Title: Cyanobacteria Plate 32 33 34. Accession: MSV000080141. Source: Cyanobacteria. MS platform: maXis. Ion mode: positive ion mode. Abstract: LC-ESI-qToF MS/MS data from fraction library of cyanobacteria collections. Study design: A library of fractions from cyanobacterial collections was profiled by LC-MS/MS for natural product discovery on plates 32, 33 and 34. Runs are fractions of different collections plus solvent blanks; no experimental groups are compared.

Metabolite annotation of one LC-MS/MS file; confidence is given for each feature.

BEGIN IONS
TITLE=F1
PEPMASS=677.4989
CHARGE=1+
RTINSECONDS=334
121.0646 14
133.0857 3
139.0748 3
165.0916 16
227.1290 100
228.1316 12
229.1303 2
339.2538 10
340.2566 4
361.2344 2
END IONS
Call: Composition C40H69O8+; not identified further.
Annotated peaks: 339.2538: C20H35O4+; 227.1290: C12H19O4+; 165.0916: C10H13O2+; 121.0646: C8H9O+
Possible structures for C20H34O4 [2M+H]+ (probability): CC(C)(C)CC(C)(C)c1ccc(OCCOCCOCCO)cc1 0.30; CCCCCC(C)(C)c1ccc(OCCOCCOCCO)cc1 0.06; none of these 0.64

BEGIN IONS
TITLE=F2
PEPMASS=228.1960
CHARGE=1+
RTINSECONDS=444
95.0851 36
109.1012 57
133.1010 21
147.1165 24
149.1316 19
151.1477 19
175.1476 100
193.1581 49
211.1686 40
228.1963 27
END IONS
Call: Composition C13H26NO2+; not identified further.
Annotated peaks: 228.1963: precursor; 211.1686: C13H23O2+ (loss of NH3); 193.1581: C13H21O+ (loss of H2O + NH3); 175.1476: C13H19+ (loss of 2 H2O + NH3); 151.1477: C11H19+ (loss of C2H7NO2); 149.1316: C11H17+ (loss of C2H9NO2); 147.1165: C11H15+ (loss of C2H11NO2); 133.1010: C10H13+ (loss of C3H13NO2); 109.1012: C8H13+; 95.0851: C7H11+

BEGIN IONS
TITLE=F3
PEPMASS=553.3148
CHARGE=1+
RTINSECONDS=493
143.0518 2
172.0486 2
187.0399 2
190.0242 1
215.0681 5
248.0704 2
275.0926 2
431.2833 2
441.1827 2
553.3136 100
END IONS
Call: Likely formula C31H46O7 ([M+Na]+, ion C31H46NaO7+). Another ion of the same compound would help confirm this.
Annotated peaks: 553.3136: precursor; 275.0926: C15H15O5+; 215.0681: C11H12NaO3+; 190.0242: C8H7NaO4+•; 187.0399: C11H7O3+; 172.0486: C9H9NaO2+•

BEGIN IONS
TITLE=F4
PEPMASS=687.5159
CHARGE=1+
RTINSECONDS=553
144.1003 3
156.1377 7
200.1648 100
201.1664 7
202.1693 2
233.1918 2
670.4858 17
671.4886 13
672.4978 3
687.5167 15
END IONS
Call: Level 4: C39H72N2NaO4S+.
Annotated peaks: 687.5167: precursor; 671.4886: C39H70NNaO4S+•; 670.4858: C39H69NNaO4S+ (loss of NH3); 200.1648: C11H22NO2+; 156.1377: C9H18NO+
